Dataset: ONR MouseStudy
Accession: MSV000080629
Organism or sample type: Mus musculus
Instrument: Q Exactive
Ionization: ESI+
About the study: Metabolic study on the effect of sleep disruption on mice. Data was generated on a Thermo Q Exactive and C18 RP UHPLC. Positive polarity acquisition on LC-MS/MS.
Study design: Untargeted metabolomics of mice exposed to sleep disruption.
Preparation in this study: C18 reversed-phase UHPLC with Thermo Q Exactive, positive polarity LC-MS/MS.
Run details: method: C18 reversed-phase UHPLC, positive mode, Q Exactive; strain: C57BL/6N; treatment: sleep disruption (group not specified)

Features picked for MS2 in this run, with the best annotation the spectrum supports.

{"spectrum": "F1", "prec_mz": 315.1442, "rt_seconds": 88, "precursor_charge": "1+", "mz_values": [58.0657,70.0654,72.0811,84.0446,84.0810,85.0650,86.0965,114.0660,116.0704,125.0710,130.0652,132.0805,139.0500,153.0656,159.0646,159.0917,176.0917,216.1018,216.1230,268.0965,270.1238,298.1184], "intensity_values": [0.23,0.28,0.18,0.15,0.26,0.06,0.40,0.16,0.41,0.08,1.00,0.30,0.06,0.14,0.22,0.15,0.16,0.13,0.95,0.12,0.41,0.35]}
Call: Ion C16H19N4O3+, likely [M+H]+ of C16H18N4O3; structure open. Confidence 0.80.
Assigned peaks: 298.1184 C16H16N3O3+ (loss of NH3) | 270.1238 C15H16N3O2+ (loss of CH3NO) | 216.1018 C13H14NO2+ (loss of C3H5N3O) | 159.0917 C10H11N2+ (loss of C6H8N2O3) | 153.0656 C7H9N2O2+ (loss of C9H10N2O) | 139.0500 C6H7N2O2+ (loss of C10H12N2O) | 132.0805 C9H10N+ (loss of C7H9N3O3) | 130.0652 C9H8N+ (loss of C7H11N3O3) | 125.0710 C6H9N2O+ (loss of C10H10N2O2) | 116.0704 C5H10NO2+ (loss of C11H9N3O) | 114.0660 C4H8N3O+ | 86.0965 C5H12N+ | 85.0650 C5H9O+ | 84.0810 C5H10N+ | 84.0446 C4H6NO+ | 72.0811 C4H10N+ | 70.0654 C4H8N+ | 58.0657 C3H8N+

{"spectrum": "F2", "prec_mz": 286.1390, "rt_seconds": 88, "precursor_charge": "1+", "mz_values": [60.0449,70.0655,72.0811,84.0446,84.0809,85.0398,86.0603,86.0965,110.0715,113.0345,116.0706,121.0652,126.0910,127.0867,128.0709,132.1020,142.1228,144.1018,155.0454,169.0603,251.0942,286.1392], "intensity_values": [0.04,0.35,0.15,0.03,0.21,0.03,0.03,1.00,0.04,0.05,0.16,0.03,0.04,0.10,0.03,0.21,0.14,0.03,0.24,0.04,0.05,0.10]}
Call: Composition C12H20N3O5+; not identified further. Confidence 0.92.
Assigned peaks: 286.1392 C12H20N3O5+ precursor | 155.0454 C6H7N2O3+ (loss of C6H13NO2) | 142.1228 C8H16NO+ (loss of C4H4N2O4) | 132.1020 C6H14NO2+ (loss of C6H6N2O3) | 127.0867 C6H11N2O+ (loss of C6H9NO4) | 116.0706 C5H10NO2+ (loss of C7H10N2O3) | 113.0345 C4H5N2O2+ (loss of C8H15NO3) | 110.0715 C5H8N3+ (loss of C7H12O5) | 86.0965 C5H12N+ | 84.0809 C5H10N+ | 72.0811 C4H10N+ | 70.0655 C4H8N+ | 60.0449 C2H6NO+

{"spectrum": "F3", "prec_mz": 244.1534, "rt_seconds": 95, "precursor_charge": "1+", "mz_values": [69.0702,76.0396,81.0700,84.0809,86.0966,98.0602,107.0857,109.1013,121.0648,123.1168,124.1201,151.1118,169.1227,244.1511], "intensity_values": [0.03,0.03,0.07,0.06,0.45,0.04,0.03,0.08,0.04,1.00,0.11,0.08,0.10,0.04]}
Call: Composition C12H22NO4+; not identified further. Likely class: Carboxylic acids and derivatives. Confidence 0.99.
Assigned peaks: 169.1227 C10H17O2+ (loss of C2H5NO2) | 151.1118 C10H15O+ (loss of C2H7NO3) | 123.1168 C9H15+ (loss of C3H7NO4) | 109.1013 C8H13+ (loss of C4H9NO4) | 98.0602 C5H8NO+ (loss of C7H14O3) | 86.0966 C5H12N+ (loss of C7H10O4) | 84.0809 C5H10N+ (loss of C7H12O4) | 81.0700 C6H9+ (loss of C6H13NO4)
